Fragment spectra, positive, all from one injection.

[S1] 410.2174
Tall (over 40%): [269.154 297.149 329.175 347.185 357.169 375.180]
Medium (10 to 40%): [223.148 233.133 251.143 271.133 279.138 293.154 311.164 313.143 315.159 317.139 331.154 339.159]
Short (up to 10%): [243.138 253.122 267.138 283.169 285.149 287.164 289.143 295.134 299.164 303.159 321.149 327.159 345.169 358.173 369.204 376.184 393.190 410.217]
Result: Ion C21H32NO7+, likely [M+NH4]+ of C21H28O7; structure open. RT = 30.2 min.
Peak assignments: 410.217 C21H32NO7+ precursor; 393.190 C21H29O7+ (loss of NH3); 375.180 C21H27O6+ (loss of H2O + NH3); 357.169 C21H25O5+ (loss of 2 H2O + NH3); 347.185 C20H27O5+ (loss of CH5NO2); 339.159 C21H23O4+ (loss of H9NO3); 331.154 C19H23O5+ (loss of C2H9NO2); 329.175 C20H25O4+ (loss of CH7NO3); 327.159 C20H23O4+ (loss of CH9NO3); 321.149 C21H21O3+ (loss of H11NO4); 317.139 C18H21O5+ (loss of C3H11NO2); 315.159 C19H23O4+ (loss of C2H9NO3); 313.143 C19H21O4+ (loss of C2H11NO3); 311.164 C20H23O3+ (loss of CH9NO4); 303.159 C18H23O4+; 299.164 C19H23O3+; 297.149 C19H21O3+; 295.134 C19H19O3+; 293.154 C20H21O2+; 287.164 C18H23O3+; 285.149 C18H21O3+; 279.138 C19H19O2+; 269.154 C18H21O2+; 251.143 C18H19O+; 243.138 C16H19O2+; 233.133 C18H17+; 223.148 C17H19+

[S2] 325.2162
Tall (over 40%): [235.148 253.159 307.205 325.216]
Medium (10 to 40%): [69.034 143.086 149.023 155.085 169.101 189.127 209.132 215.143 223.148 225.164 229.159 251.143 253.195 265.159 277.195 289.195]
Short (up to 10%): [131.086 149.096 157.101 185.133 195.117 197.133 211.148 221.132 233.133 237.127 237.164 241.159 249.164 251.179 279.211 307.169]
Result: Ion formula C22H29O2+; adduct and structure open. RT = 30.2 min.
Peak assignments: 325.216 C22H29O2+ precursor; 307.205 C22H27O+ (loss of H2O); 289.195 C22H25+ (loss of 2 H2O); 279.211 C21H27+ (loss of CH2O2); 277.195 C21H25+ (loss of CH4O2); 265.159 C19H21O+ (loss of C3H8O); 253.195 C19H25+ (loss of C3H4O2); 253.159 C18H21O+ (loss of C4H8O); 251.179 C19H23+ (loss of C3H6O2); 251.143 C18H19O+ (loss of C4H10O); 249.164 C19H21+ (loss of C3H8O2); 241.159 C17H21O+ (loss of C5H8O); 237.164 C18H21+ (loss of C4H8O2); 237.127 C17H17O+ (loss of C5H12O); 235.148 C18H19+ (loss of C4H10O2); 229.159 C16H21O+ (loss of C6H8O); 225.164 C17H21+; 223.148 C17H19+; 221.132 C17H17+; 215.143 C15H19O+; 211.148 C16H19+; 209.132 C16H17+; 197.133 C15H17+; 195.117 C15H15+; 189.127 C13H17O+; 185.133 C14H17+; 169.101 C13H13+; 157.101 C12H13+; 155.085 C12H11+; 149.096 C10H13O+; 143.086 C11H11+; 131.086 C10H11+; 69.034 C4H5O+

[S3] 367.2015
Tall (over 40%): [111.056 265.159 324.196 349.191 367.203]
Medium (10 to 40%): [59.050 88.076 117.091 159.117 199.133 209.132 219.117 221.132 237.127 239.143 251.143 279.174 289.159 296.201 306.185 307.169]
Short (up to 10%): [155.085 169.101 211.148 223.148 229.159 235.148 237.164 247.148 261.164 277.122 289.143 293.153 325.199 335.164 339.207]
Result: Tentative composition C22H27N2O3+. RT = 30.2 min.
Peak assignments: 367.203 C22H27N2O3+ precursor; 349.191 C22H25N2O2+ (loss of H2O); 339.207 C21H27N2O2+ (loss of CO); 324.196 C21H26NO2+ (loss of HNCO); 307.169 C21H23O2+ (loss of CH4N2O); 306.185 C21H24NO+ (loss of CH3NO2); 296.201 C20H26NO+ (loss of C2HNO2); 289.159 C21H21O+ (loss of CH6N2O2); 279.174 C20H23O+ (loss of C2H4N2O2); 265.159 C19H21O+; 261.164 C20H21+; 251.143 C18H19O+; 247.148 C19H19+; 239.143 C17H19O+; 237.164 C18H21+; 237.127 C17H17O+; 235.148 C18H19+; 229.159 C16H21O+; 223.148 C17H19+; 221.132 C17H17+; 219.117 C17H15+; 211.148 C16H19+; 209.132 C16H17+; 199.133 C11H19O3+; 169.101 C13H13+; 159.117 C12H15+; 155.085 C12H11+; 117.091 C6H13O2+; 111.056 C5H7N2O+; 88.076 C4H10NO+; 59.050 C3H7O+

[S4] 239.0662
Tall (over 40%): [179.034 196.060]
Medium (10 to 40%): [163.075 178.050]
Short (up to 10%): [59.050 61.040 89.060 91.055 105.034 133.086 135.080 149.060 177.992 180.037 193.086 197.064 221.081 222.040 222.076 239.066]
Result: Tentative composition C10H11N2O5+. RT = 30.2 min.
Peak assignments: 239.066 C10H11N2O5+ precursor; 196.060 C9H10NO4+ (loss of HNCO); 179.034 C9H7O4+ (loss of CH4N2O); 178.050 C9H8NO3+ (loss of CH3NO2); 105.034 C7H5O+; 91.055 C7H7+; 59.050 C3H7O+

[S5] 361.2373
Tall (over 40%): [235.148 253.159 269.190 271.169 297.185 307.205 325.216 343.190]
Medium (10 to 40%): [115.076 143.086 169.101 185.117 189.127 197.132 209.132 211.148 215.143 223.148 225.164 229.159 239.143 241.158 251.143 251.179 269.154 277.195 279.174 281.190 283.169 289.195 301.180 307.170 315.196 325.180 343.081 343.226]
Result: Ion formula C22H33O4+; adduct and structure open. This ion alone may not settle the call. RT = 30.4 min.
Peak assignments: 325.216 C22H29O2+ (loss of 2 H2O); 315.196 C20H27O3+ (loss of C2H6O); 307.205 C22H27O+ (loss of 3 H2O); 301.180 C19H25O3+ (loss of C3H8O); 297.185 C20H25O2+ (loss of C2H8O2); 289.195 C22H25+ (loss of H8O4); 283.169 C19H23O2+ (loss of C3H10O2); 281.190 C20H25O+ (loss of C2H8O3); 279.174 C20H23O+ (loss of C2H10O3); 277.195 C21H25+ (loss of CH8O4); 271.169 C18H23O2+ (loss of C4H10O2); 269.190 C19H25O+ (loss of C3H8O3); 251.179 C19H23+; 241.158 C17H21O+; 229.159 C16H21O+; 225.164 C17H21+; 215.143 C15H19O+; 211.148 C16H19+; 197.132 C15H17+; 189.127 C13H17O+; 185.117 C10H17O3+; 169.101 C13H13+; 143.086 C11H11+; 115.076 C6H11O2+

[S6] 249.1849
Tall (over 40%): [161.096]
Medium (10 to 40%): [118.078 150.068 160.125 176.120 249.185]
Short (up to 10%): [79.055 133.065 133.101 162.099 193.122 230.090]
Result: Ion formula C16H25O2+; adduct and structure open. RT = 30.4 min.
Peak assignments: 249.185 C16H25O2+ precursor; 176.120 C12H16O+•; 161.096 C11H13O+ (loss of C5H12O); 160.125 C12H16+•; 150.068 C9H10O2+•; 118.078 C9H10+•

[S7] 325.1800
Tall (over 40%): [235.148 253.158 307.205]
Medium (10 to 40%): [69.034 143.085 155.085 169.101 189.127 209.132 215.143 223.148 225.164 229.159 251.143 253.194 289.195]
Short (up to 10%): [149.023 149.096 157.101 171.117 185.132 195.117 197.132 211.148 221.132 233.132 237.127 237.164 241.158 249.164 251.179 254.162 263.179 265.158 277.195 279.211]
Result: Ion formula C21H25O3+; adduct and structure open. RT = 30.4 min.
Peak assignments: 265.158 C19H21O+ (loss of C2H4O2); 263.179 C20H23+ (loss of CH2O3); 253.158 C18H21O+ (loss of C3H4O2); 251.143 C18H19O+ (loss of C3H6O2); 249.164 C19H21+ (loss of C2H4O3); 241.158 C17H21O+ (loss of C4H4O2); 237.164 C18H21+ (loss of C3H4O3); 237.127 C17H17O+ (loss of C4H8O2); 235.148 C18H19+ (loss of C3H6O3); 233.132 C18H17+ (loss of C3H8O3); 229.159 C16H21O+ (loss of C5H4O2); 225.164 C17H21+; 223.148 C17H19+; 221.132 C17H17+; 215.143 C15H19O+; 211.148 C16H19+; 209.132 C16H17+; 197.132 C15H17+; 195.117 C15H15+; 189.127 C13H17O+; 185.132 C14H17+; 171.117 C13H15+; 169.101 C13H13+; 157.101 C12H13+; 155.085 C12H11+; 149.096 C10H13O+; 149.023 C8H5O3+; 143.085 C11H11+; 69.034 C4H5O+

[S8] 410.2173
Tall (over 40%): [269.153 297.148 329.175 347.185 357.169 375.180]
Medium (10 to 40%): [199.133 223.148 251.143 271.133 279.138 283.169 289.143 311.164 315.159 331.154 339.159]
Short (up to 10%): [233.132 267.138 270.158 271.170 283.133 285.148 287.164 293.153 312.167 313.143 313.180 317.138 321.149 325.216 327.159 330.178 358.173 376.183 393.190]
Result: Ion C21H32NO7+, likely [M+NH4]+ of C21H28O7; structure open. RT = 30.5 min.
Peak assignments: 393.190 C21H29O7+ (loss of NH3); 375.180 C21H27O6+ (loss of H2O + NH3); 357.169 C21H25O5+ (loss of 2 H2O + NH3); 347.185 C20H27O5+ (loss of CH5NO2); 331.154 C19H23O5+ (loss of C2H9NO2); 329.175 C20H25O4+ (loss of CH7NO3); 327.159 C20H23O4+ (loss of CH9NO3); 321.149 C21H21O3+ (loss of H11NO4); 317.138 C18H21O5+ (loss of C3H11NO2); 313.180 C20H25O3+ (loss of CH7NO4); 297.148 C19H21O3+; 293.153 C20H21O2+; 289.143 C17H21O4+; 287.164 C18H23O3+; 283.169 C19H23O2+; 283.133 C18H19O3+; 279.138 C19H19O2+; 271.170 C18H23O2+; 269.153 C18H21O2+; 251.143 C18H19O+; 233.132 C18H17+; 223.148 C17H19+; 199.133 C11H19O3+

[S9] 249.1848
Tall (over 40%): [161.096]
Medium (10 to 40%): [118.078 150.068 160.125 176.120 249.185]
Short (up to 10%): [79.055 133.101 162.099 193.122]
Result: Ion formula C16H25O2+; adduct and structure open. RT = 30.7 min.
Peak assignments: 249.185 C16H25O2+ precursor; 176.120 C12H16O+•; 161.096 C11H13O+ (loss of C5H12O); 160.125 C12H16+•; 150.068 C9H10O2+•; 118.078 C9H10+•

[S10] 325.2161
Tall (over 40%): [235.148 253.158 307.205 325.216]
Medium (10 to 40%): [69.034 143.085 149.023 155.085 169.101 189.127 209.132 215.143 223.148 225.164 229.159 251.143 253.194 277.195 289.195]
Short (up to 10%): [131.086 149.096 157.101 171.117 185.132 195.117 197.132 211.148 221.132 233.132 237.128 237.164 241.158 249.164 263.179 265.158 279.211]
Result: Ion formula C22H29O2+; adduct and structure open. RT = 30.7 min.
Peak assignments: 325.216 C22H29O2+ precursor; 307.205 C22H27O+ (loss of H2O); 289.195 C22H25+ (loss of 2 H2O); 279.211 C21H27+ (loss of CH2O2); 253.158 C18H21O+ (loss of C4H8O); 251.143 C18H19O+ (loss of C4H10O); 249.164 C19H21+ (loss of C3H8O2); 237.164 C18H21+ (loss of C4H8O2); 237.128 C17H17O+ (loss of C5H12O); 235.148 C18H19+ (loss of C4H10O2); 229.159 C16H21O+ (loss of C6H8O); 225.164 C17H21+; 223.148 C17H19+; 221.132 C17H17+; 215.143 C15H19O+; 211.148 C16H19+; 209.132 C16H17+; 197.132 C15H17+; 195.117 C15H15+; 189.127 C13H17O+; 185.132 C14H17+; 171.117 C13H15+; 169.101 C13H13+; 157.101 C12H13+; 155.085 C12H11+; 149.096 C10H13O+; 143.085 C11H11+; 131.086 C10H11+; 69.034 C4H5O+

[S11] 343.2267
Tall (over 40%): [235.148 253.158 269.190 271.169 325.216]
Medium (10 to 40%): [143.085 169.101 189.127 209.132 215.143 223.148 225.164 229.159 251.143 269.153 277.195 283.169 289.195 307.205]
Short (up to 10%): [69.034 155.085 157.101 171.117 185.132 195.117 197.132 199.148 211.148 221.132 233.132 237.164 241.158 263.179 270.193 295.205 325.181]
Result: Ion formula C22H31O3+; adduct and structure open. RT = 30.7 min.
Peak assignments: 295.205 C21H27O+ (loss of CH4O2); 289.195 C22H25+ (loss of 3 H2O); 283.169 C19H23O2+ (loss of C3H8O); 269.190 C19H25O+ (loss of C3H6O2); 269.153 C18H21O2+ (loss of C4H10O); 253.158 C18H21O+ (loss of C4H10O2); 241.158 C17H21O+; 237.164 C18H21+; 229.159 C16H21O+; 225.164 C17H21+; 223.148 C17H19+; 215.143 C15H19O+; 211.148 C16H19+; 209.132 C16H17+; 199.148 C15H19+; 197.132 C15H17+; 195.117 C15H15+; 189.127 C13H17O+; 185.132 C14H17+; 171.117 C13H15+; 169.101 C13H13+; 157.101 C12H13+; 155.085 C12H11+; 143.085 C11H11+; 69.034 C4H5O+

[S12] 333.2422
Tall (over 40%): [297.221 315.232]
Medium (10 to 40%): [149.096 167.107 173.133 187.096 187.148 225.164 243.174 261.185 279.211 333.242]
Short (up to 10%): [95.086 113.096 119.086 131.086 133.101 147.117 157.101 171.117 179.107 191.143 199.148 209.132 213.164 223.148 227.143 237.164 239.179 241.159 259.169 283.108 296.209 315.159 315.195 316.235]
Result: Ion formula C21H33O3+; adduct and structure open. RT = 30.8 min.
Peak assignments: 333.242 C21H33O3+ precursor; 315.232 C21H31O2+ (loss of H2O); 297.221 C21H29O+ (loss of 2 H2O); 279.211 C21H27+ (loss of 3 H2O); 261.185 C17H25O2+ (loss of C4H8O); 259.169 C17H23O2+ (loss of C4H10O); 243.174 C17H23O+ (loss of C4H10O2); 239.179 C18H23+ (loss of C3H10O3); 237.164 C18H21+ (loss of C3H12O3); 213.164 C16H21+; 199.148 C15H19+; 191.143 C13H19O+; 187.148 C14H19+; 179.107 C11H15O2+; 173.133 C13H17+; 171.117 C13H15+; 167.107 C10H15O2+; 157.101 C12H13+; 149.096 C10H13O+; 147.117 C11H15+; 133.101 C10H13+; 131.086 C10H11+; 119.086 C9H11+; 113.096 C7H13O+; 95.086 C7H11+

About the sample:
Organism: Aspergillus nidulans
Acquired on: Q Exactive
Preparation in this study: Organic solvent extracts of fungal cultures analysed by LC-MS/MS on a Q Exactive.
Sample metadata: extract: organic solvent extract; strain: FGSC A4; genotype: wild type
Project: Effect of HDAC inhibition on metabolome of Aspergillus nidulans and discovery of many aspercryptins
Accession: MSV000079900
